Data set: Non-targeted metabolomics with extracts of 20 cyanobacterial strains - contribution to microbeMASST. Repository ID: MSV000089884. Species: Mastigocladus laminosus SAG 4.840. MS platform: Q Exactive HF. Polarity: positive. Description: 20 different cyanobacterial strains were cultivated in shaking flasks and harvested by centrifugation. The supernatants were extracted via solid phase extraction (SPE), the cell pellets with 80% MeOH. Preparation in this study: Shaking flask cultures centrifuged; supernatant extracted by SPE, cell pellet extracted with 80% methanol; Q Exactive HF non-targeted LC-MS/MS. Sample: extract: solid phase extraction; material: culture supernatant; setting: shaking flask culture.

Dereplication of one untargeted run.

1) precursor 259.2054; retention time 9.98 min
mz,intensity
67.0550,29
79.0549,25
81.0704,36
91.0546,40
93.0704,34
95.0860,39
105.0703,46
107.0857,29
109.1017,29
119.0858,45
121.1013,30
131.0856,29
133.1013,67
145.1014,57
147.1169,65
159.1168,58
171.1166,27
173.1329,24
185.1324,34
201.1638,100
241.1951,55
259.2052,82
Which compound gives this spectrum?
The ion is C18H27O+. Estimated probability 1.00.
Peak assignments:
  67.0550 C5H7+
  79.0549 C6H7+
  81.0704 C6H9+
  91.0546 C7H7+
  93.0704 C7H9+
  95.0860 C7H11+
  105.0703 C8H9+
  107.0857 C8H11+
  109.1017 C8H13+
  119.0858 C9H11+
  121.1013 C9H13+
  131.0856 C10H11+
  133.1013 C10H13+
  145.1014 C11H13+
  147.1169 C11H15+
  159.1168 C12H15+
  171.1166 C13H15+
  173.1329 C13H17+
  185.1324 C14H17+
  201.1638 C15H21+
  241.1951 C18H25+
  259.2052 C18H27O+ precursor

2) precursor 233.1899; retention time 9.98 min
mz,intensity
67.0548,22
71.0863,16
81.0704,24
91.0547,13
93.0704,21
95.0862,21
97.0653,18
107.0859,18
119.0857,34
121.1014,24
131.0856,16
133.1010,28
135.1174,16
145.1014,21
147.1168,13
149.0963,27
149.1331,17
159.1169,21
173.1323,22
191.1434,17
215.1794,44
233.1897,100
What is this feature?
The ion is C16H25O+. Estimated probability 1.00.
Peak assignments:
  67.0548 C5H7+
  71.0863 C5H11+
  81.0704 C6H9+
  91.0547 C7H7+
  93.0704 C7H9+
  95.0862 C7H11+
  97.0653 C6H9O+
  107.0859 C8H11+
  119.0857 C9H11+
  121.1014 C9H13+
  131.0856 C10H11+
  133.1010 C10H13+
  135.1174 C10H15+
  145.1014 C11H13+
  147.1168 C11H15+
  149.0963 C10H13O+
  149.1331 C11H17+
  159.1169 C12H15+
  173.1323 C13H17+
  191.1434 C13H19O+
  215.1794 C16H23+
  233.1897 C16H25O+ precursor

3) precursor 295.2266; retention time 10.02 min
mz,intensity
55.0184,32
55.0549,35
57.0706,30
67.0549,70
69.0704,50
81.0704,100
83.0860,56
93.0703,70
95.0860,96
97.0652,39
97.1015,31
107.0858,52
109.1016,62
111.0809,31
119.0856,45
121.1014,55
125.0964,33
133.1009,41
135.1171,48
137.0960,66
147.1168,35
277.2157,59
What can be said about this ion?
The ion is C18H31O3+. Estimated probability 1.00.
Peak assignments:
  55.0184 C3H3O+
  55.0549 C4H7+
  57.0706 C4H9+
  67.0549 C5H7+
  69.0704 C5H9+
  81.0704 C6H9+
  83.0860 C6H11+
  93.0703 C7H9+
  95.0860 C7H11+
  97.0652 C6H9O+
  97.1015 C7H13+
  107.0858 C8H11+
  109.1016 C8H13+
  111.0809 C7H11O+
  119.0856 C9H11+
  121.1014 C9H13+
  125.0964 C8H13O+
  133.1009 C10H13+
  135.1171 C10H15+
  137.0960 C9H13O+
  147.1168 C11H15+

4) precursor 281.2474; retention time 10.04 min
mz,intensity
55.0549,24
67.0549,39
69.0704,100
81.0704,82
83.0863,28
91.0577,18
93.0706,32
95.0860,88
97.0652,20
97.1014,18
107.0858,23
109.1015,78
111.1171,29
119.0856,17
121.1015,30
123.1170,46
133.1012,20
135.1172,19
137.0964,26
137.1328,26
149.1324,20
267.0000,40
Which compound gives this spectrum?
The ion is C18H33O2+. Estimated probability 1.00.
Peak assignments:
  55.0549 C4H7+
  67.0549 C5H7+
  69.0704 C5H9+
  81.0704 C6H9+
  83.0863 C6H11+
  93.0706 C7H9+
  95.0860 C7H11+
  97.0652 C6H9O+
  97.1014 C7H13+
  107.0858 C8H11+
  109.1015 C8H13+
  111.1171 C8H15+
  119.0856 C9H11+
  121.1015 C9H13+
  123.1170 C9H15+
  133.1012 C10H13+
  135.1172 C10H15+
  137.0964 C9H13O+
  137.1328 C10H17+
  149.1324 C11H17+

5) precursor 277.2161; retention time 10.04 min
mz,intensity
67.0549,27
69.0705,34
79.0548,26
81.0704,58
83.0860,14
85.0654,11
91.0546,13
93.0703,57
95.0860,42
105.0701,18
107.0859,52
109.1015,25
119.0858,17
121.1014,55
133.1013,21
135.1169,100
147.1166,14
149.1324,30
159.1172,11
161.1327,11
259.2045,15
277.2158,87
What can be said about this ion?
The ion is C18H29O2+. Estimated probability 1.00.
Peak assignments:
  67.0549 C5H7+
  69.0705 C5H9+
  79.0548 C6H7+
  81.0704 C6H9+
  83.0860 C6H11+
  85.0654 C5H9O+
  91.0546 C7H7+
  93.0703 C7H9+
  95.0860 C7H11+
  105.0701 C8H9+
  107.0859 C8H11+
  109.1015 C8H13+
  119.0858 C9H11+
  121.1014 C9H13+
  133.1013 C10H13+
  135.1169 C10H15+
  147.1166 C11H15+
  149.1324 C11H17+
  159.1172 C12H15+
  161.1327 C12H17+
  277.2158 C18H29O2+ precursor

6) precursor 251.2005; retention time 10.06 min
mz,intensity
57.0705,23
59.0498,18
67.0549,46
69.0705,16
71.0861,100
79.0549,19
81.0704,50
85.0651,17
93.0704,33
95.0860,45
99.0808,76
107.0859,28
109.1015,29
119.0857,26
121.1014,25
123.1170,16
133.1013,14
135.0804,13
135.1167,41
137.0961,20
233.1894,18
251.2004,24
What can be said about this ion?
The ion is C16H27O2+. Estimated probability 1.00.
Peak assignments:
  57.0705 C4H9+
  59.0498 C3H7O+
  67.0549 C5H7+
  69.0705 C5H9+
  71.0861 C5H11+
  79.0549 C6H7+
  81.0704 C6H9+
  85.0651 C5H9O+
  93.0704 C7H9+
  95.0860 C7H11+
  99.0808 C6H11O+
  107.0859 C8H11+
  109.1015 C8H13+
  119.0857 C9H11+
  121.1014 C9H13+
  123.1170 C9H15+
  133.1013 C10H13+
  135.0804 C9H11O+
  135.1167 C10H15+
  137.0961 C9H13O+
  251.2004 C16H27O2+ precursor

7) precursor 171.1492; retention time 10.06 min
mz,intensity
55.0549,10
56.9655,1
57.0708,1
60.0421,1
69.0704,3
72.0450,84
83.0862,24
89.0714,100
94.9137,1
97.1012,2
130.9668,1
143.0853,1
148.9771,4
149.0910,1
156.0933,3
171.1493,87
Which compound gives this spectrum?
Ion C9H19N2O+, likely [M+H]+ of C9H18N2O; structure open. Estimated probability 0.90.
Peak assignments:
  55.0549 C4H7+
  72.0450 C3H6NO+
  83.0862 C6H11+
  89.0714 C3H9N2O+
  171.1493 C9H19N2O+ precursor
Chance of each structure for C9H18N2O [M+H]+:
  3-Cyclohexyl-1,1-dimethylurea, CN(C)C(=O)NC1CCCCC1, p=0.28
  not listed, p=0.72

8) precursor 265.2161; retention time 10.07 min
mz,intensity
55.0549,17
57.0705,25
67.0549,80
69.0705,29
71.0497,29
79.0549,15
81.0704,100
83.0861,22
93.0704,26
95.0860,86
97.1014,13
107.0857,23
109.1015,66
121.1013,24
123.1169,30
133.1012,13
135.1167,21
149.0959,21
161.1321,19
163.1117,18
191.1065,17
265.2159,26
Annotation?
The ion is C17H29O2+. Estimated probability 1.00.
Peak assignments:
  55.0549 C4H7+
  57.0705 C4H9+
  67.0549 C5H7+
  69.0705 C5H9+
  71.0497 C4H7O+
  79.0549 C6H7+
  81.0704 C6H9+
  83.0861 C6H11+
  93.0704 C7H9+
  95.0860 C7H11+
  97.1014 C7H13+
  107.0857 C8H11+
  109.1015 C8H13+
  121.1013 C9H13+
  123.1169 C9H15+
  133.1012 C10H13+
  135.1167 C10H15+
  149.0959 C10H13O+
  161.1321 C12H17+
  163.1117 C11H15O+
  265.2159 C17H29O2+ precursor

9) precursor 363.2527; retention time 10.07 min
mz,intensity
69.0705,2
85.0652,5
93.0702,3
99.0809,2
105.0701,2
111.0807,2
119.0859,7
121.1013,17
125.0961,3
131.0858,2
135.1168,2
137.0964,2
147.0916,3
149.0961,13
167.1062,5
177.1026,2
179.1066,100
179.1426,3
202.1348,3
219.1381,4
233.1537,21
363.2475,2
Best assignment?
The ion is C22H35O4+. Estimated probability 0.99.
Peak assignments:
  85.0652 C5H9O+
  119.0859 C9H11+
  121.1013 C9H13+
  149.0961 C10H13O+
  167.1062 C10H15O2+
  179.1066 C11H15O2+
  233.1537 C15H21O2+

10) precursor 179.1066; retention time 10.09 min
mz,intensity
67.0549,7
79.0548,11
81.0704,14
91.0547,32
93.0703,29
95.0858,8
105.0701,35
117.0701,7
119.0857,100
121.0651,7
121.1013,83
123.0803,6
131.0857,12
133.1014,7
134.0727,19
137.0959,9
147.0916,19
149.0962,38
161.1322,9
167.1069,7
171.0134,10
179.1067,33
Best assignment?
The ion is C11H15O2+. Estimated probability 1.00. Possibly an in-source product of 9.
Peak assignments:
  67.0549 C5H7+
  79.0548 C6H7+
  81.0704 C6H9+
  91.0547 C7H7+
  93.0703 C7H9+
  95.0858 C7H11+
  105.0701 C8H9+
  117.0701 C9H9+
  119.0857 C9H11+
  121.0651 C8H9O+
  121.1013 C9H13+
  123.0803 C8H11O+
  131.0857 C10H11+
  133.1014 C10H13+
  134.0727 C9H10O+•
  137.0959 C9H13O+
  149.0962 C10H13O+

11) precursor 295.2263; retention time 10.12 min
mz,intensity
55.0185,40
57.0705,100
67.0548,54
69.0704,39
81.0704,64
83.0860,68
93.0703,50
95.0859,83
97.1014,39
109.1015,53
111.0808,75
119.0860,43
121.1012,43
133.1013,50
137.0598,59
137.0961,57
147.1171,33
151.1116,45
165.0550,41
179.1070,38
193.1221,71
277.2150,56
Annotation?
The ion is C18H31O3+. Estimated probability 1.00.
Peak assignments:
  55.0185 C3H3O+
  57.0705 C4H9+
  67.0548 C5H7+
  69.0704 C5H9+
  81.0704 C6H9+
  83.0860 C6H11+
  93.0703 C7H9+
  95.0859 C7H11+
  97.1014 C7H13+
  109.1015 C8H13+
  111.0808 C7H11O+
  119.0860 C9H11+
  121.1012 C9H13+
  133.1013 C10H13+
  137.0598 C8H9O2+
  137.0961 C9H13O+
  147.1171 C11H15+
  151.1116 C10H15O+
  179.1070 C11H15O2+
  193.1221 C12H17O2+

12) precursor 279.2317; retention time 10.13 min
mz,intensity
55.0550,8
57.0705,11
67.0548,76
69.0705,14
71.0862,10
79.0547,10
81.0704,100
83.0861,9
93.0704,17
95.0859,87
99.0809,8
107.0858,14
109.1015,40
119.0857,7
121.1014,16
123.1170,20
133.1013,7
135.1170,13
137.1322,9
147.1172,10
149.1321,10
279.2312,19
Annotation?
The ion is C18H31O2+. Estimated probability 1.00.
Peak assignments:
  55.0550 C4H7+
  57.0705 C4H9+
  67.0548 C5H7+
  69.0705 C5H9+
  71.0862 C5H11+
  79.0547 C6H7+
  81.0704 C6H9+
  83.0861 C6H11+
  93.0704 C7H9+
  95.0859 C7H11+
  99.0809 C6H11O+
  107.0858 C8H11+
  109.1015 C8H13+
  119.0857 C9H11+
  121.1014 C9H13+
  123.1170 C9H15+
  133.1013 C10H13+
  135.1170 C10H15+
  137.1322 C10H17+
  147.1172 C11H15+
  149.1321 C11H17+
  279.2312 C18H31O2+ precursor

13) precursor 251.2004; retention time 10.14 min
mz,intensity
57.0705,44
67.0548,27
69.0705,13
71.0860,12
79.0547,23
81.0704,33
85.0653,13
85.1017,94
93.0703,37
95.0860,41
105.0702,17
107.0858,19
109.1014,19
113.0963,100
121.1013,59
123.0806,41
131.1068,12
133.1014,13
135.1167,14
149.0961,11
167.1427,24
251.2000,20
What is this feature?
The ion is C16H27O2+. Estimated probability 1.00.
Peak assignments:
  57.0705 C4H9+
  67.0548 C5H7+
  69.0705 C5H9+
  71.0860 C5H11+
  79.0547 C6H7+
  81.0704 C6H9+
  85.0653 C5H9O+
  85.1017 C6H13+
  93.0703 C7H9+
  95.0860 C7H11+
  105.0702 C8H9+
  107.0858 C8H11+
  109.1014 C8H13+
  113.0963 C7H13O+
  121.1013 C9H13+
  123.0806 C8H11O+
  131.1068 C7H15O2+
  133.1014 C10H13+
  135.1167 C10H15+
  149.0961 C10H13O+
  167.1427 C11H19O+
  251.2000 C16H27O2+ precursor

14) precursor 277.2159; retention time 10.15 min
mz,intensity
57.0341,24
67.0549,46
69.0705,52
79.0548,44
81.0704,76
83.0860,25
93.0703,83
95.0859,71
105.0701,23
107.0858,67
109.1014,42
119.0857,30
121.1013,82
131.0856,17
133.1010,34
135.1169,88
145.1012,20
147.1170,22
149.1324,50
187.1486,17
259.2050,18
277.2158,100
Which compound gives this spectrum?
The ion is C18H29O2+. Estimated probability 1.00.
Peak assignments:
  57.0341 C3H5O+
  67.0549 C5H7+
  69.0705 C5H9+
  79.0548 C6H7+
  81.0704 C6H9+
  83.0860 C6H11+
  93.0703 C7H9+
  95.0859 C7H11+
  105.0701 C8H9+
  107.0858 C8H11+
  109.1014 C8H13+
  119.0857 C9H11+
  121.1013 C9H13+
  131.0856 C10H11+
  133.1010 C10H13+
  135.1169 C10H15+
  145.1012 C11H13+
  147.1170 C11H15+
  149.1324 C11H17+
  187.1486 C14H19+
  277.2158 C18H29O2+ precursor

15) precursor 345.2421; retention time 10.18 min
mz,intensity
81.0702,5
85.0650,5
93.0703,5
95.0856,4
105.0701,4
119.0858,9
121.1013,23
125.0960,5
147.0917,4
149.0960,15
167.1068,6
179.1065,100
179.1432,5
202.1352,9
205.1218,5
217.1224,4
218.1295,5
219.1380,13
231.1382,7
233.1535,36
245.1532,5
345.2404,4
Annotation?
The ion is C22H33O3+. Estimated probability 1.00.
Peak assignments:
  81.0702 C6H9+
  85.0650 C5H9O+
  93.0703 C7H9+
  95.0856 C7H11+
  105.0701 C8H9+
  119.0858 C9H11+
  121.1013 C9H13+
  125.0960 C8H13O+
  149.0960 C10H13O+
  167.1068 C10H15O2+
  179.1065 C11H15O2+
  179.1432 C12H19O+
  217.1224 C14H17O2+
  219.1380 C14H19O2+
  231.1382 C15H19O2+
  233.1535 C15H21O2+
  245.1532 C16H21O2+
  345.2404 C22H33O3+ precursor

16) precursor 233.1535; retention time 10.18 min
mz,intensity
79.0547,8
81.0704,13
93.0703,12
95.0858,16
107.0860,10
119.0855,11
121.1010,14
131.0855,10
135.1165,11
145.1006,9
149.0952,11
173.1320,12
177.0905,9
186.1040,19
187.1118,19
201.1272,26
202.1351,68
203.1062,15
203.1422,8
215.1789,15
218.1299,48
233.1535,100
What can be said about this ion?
The ion is C15H21O2+. Estimated probability 0.99.
Peak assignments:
  79.0547 C6H7+
  81.0704 C6H9+
  93.0703 C7H9+
  95.0858 C7H11+
  107.0860 C8H11+
  119.0855 C9H11+
  121.1010 C9H13+
  131.0855 C10H11+
  135.1165 C10H15+
  145.1006 C11H13+
  173.1320 C13H17+
  177.0905 C11H13O2+
  186.1040 C13H14O+•
  187.1118 C13H15O+
  201.1272 C14H17O+
  202.1351 C14H18O+•
  203.1062 C13H15O2+
  218.1299 C14H18O2+•
  233.1535 C15H21O2+ precursor

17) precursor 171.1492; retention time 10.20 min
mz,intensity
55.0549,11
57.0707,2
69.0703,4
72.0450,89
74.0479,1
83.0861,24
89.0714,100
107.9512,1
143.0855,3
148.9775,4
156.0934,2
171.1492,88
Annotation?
Ion C9H19N2O+, likely [M+H]+ of C9H18N2O; structure open. Estimated probability 0.90.
Peak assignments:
  55.0549 C4H7+
  69.0703 C5H9+
  72.0450 C3H6NO+
  83.0861 C6H11+
  89.0714 C3H9N2O+
  171.1492 C9H19N2O+ precursor
Chance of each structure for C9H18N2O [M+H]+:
  3-Cyclohexyl-1,1-dimethylurea, CN(C)C(=O)NC1CCCCC1, p=0.28
  not listed, p=0.72

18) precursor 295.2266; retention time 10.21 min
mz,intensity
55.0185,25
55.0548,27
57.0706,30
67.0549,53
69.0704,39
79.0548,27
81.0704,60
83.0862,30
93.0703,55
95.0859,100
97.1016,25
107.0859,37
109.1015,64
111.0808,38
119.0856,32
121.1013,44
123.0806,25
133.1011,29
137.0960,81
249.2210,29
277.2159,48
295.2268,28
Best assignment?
The ion is C18H31O3+. Estimated probability 1.00.
Peak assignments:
  55.0185 C3H3O+
  55.0548 C4H7+
  57.0706 C4H9+
  67.0549 C5H7+
  69.0704 C5H9+
  79.0548 C6H7+
  81.0704 C6H9+
  83.0862 C6H11+
  93.0703 C7H9+
  95.0859 C7H11+
  97.1016 C7H13+
  107.0859 C8H11+
  109.1015 C8H13+
  111.0808 C7H11O+
  119.0856 C9H11+
  121.1013 C9H13+
  123.0806 C8H11O+
  133.1011 C10H13+
  137.0960 C9H13O+
  249.2210 C17H29O+
  295.2268 C18H31O3+ precursor

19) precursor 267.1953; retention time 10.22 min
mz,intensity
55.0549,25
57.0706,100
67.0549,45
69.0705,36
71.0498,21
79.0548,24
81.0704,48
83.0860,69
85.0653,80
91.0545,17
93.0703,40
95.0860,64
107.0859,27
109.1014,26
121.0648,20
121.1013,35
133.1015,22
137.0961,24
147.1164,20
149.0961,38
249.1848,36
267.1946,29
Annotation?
The ion is C16H27O3+. Estimated probability 1.00.
Peak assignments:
  55.0549 C4H7+
  57.0706 C4H9+
  67.0549 C5H7+
  69.0705 C5H9+
  71.0498 C4H7O+
  79.0548 C6H7+
  81.0704 C6H9+
  83.0860 C6H11+
  85.0653 C5H9O+
  91.0545 C7H7+
  93.0703 C7H9+
  95.0860 C7H11+
  107.0859 C8H11+
  109.1014 C8H13+
  121.0648 C8H9O+
  121.1013 C9H13+
  133.1015 C10H13+
  137.0961 C9H13O+
  147.1164 C11H15+
  149.0961 C10H13O+
  249.1848 C16H25O2+
  267.1946 C16H27O3+ precursor

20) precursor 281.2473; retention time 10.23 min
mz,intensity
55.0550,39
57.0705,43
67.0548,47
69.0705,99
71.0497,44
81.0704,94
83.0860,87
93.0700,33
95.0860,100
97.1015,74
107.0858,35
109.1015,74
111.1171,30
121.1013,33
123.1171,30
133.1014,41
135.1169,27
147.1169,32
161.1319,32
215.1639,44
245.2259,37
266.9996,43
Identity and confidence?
The ion is C18H33O2+. Estimated probability 1.00.
Peak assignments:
  55.0550 C4H7+
  57.0705 C4H9+
  67.0548 C5H7+
  69.0705 C5H9+
  71.0497 C4H7O+
  81.0704 C6H9+
  83.0860 C6H11+
  93.0700 C7H9+
  95.0860 C7H11+
  97.1015 C7H13+
  107.0858 C8H11+
  109.1015 C8H13+
  111.1171 C8H15+
  121.1013 C9H13+
  123.1171 C9H15+
  133.1014 C10H13+
  135.1169 C10H15+
  147.1169 C11H15+

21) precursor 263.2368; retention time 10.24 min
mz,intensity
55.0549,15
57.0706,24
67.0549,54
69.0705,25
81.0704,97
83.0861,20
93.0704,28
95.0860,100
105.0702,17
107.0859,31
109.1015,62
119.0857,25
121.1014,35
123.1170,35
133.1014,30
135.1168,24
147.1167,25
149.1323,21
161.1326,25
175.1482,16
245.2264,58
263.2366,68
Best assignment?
The ion is C18H31O+. Estimated probability 1.00.
Peak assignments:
  55.0549 C4H7+
  57.0706 C4H9+
  67.0549 C5H7+
  69.0705 C5H9+
  81.0704 C6H9+
  83.0861 C6H11+
  93.0704 C7H9+
  95.0860 C7H11+
  105.0702 C8H9+
  107.0859 C8H11+
  109.1015 C8H13+
  119.0857 C9H11+
  121.1014 C9H13+
  123.1170 C9H15+
  133.1014 C10H13+
  135.1168 C10H15+
  147.1167 C11H15+
  149.1323 C11H17+
  161.1326 C12H17+
  175.1482 C13H19+
  245.2264 C18H29+
  263.2366 C18H31O+ precursor

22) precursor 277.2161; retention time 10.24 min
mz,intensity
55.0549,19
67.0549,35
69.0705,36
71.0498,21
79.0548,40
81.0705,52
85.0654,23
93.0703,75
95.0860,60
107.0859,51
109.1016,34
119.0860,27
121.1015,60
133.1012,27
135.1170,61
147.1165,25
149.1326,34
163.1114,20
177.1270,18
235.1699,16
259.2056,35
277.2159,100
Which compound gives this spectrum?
The ion is C18H29O2+. Estimated probability 1.00.
Peak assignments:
  55.0549 C4H7+
  67.0549 C5H7+
  69.0705 C5H9+
  71.0498 C4H7O+
  79.0548 C6H7+
  81.0705 C6H9+
  85.0654 C5H9O+
  93.0703 C7H9+
  95.0860 C7H11+
  107.0859 C8H11+
  109.1016 C8H13+
  119.0860 C9H11+
  121.1015 C9H13+
  133.1012 C10H13+
  135.1170 C10H15+
  147.1165 C11H15+
  149.1326 C11H17+
  163.1114 C11H15O+
  177.1270 C12H17O+
  235.1699 C15H23O2+
  259.2056 C18H27O+
  277.2159 C18H29O2+ precursor

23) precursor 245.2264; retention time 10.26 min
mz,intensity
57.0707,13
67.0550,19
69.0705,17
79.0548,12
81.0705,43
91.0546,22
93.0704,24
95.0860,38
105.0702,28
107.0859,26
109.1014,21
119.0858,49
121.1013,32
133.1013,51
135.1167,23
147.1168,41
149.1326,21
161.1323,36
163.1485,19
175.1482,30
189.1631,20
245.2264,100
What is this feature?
The ion is C18H29+. Estimated probability 1.00.
Peak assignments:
  57.0707 C4H9+
  67.0550 C5H7+
  69.0705 C5H9+
  79.0548 C6H7+
  81.0705 C6H9+
  91.0546 C7H7+
  93.0704 C7H9+
  95.0860 C7H11+
  105.0702 C8H9+
  107.0859 C8H11+
  109.1014 C8H13+
  119.0858 C9H11+
  121.1013 C9H13+
  133.1013 C10H13+
  135.1167 C10H15+
  147.1168 C11H15+
  149.1326 C11H17+
  161.1323 C12H17+
  163.1485 C12H19+
  175.1482 C13H19+
  245.2264 C18H29+ precursor

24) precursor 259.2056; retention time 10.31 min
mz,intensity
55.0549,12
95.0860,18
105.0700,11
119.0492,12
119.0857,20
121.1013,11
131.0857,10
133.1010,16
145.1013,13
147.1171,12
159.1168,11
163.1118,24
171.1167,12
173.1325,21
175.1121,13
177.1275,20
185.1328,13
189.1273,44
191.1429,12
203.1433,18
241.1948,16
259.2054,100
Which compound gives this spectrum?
The ion is C18H27O+. Estimated probability 1.00.
Peak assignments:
  55.0549 C4H7+
  95.0860 C7H11+
  105.0700 C8H9+
  119.0492 C8H7O+
  119.0857 C9H11+
  121.1013 C9H13+
  131.0857 C10H11+
  133.1010 C10H13+
  145.1013 C11H13+
  147.1171 C11H15+
  159.1168 C12H15+
  163.1118 C11H15O+
  171.1167 C13H15+
  173.1325 C13H17+
  175.1121 C12H15O+
  177.1275 C12H17O+
  185.1328 C14H17+
  189.1273 C13H17O+
  191.1429 C13H19O+
  203.1433 C14H19O+
  241.1948 C18H25+
  259.2054 C18H27O+ precursor

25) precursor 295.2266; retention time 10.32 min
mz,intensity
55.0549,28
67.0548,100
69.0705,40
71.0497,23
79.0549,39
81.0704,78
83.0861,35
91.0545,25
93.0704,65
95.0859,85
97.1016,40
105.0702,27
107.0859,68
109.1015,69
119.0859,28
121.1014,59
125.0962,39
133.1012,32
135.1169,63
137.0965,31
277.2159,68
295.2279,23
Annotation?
The ion is C18H31O3+. Estimated probability 1.00.
Peak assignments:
  55.0549 C4H7+
  67.0548 C5H7+
  69.0705 C5H9+
  71.0497 C4H7O+
  79.0549 C6H7+
  81.0704 C6H9+
  83.0861 C6H11+
  91.0545 C7H7+
  93.0704 C7H9+
  95.0859 C7H11+
  97.1016 C7H13+
  105.0702 C8H9+
  107.0859 C8H11+
  109.1015 C8H13+
  119.0859 C9H11+
  121.1014 C9H13+
  125.0962 C8H13O+
  133.1012 C10H13+
  135.1169 C10H15+
  137.0965 C9H13O+
  277.2159 C18H29O2+
  295.2279 C18H31O3+ precursor
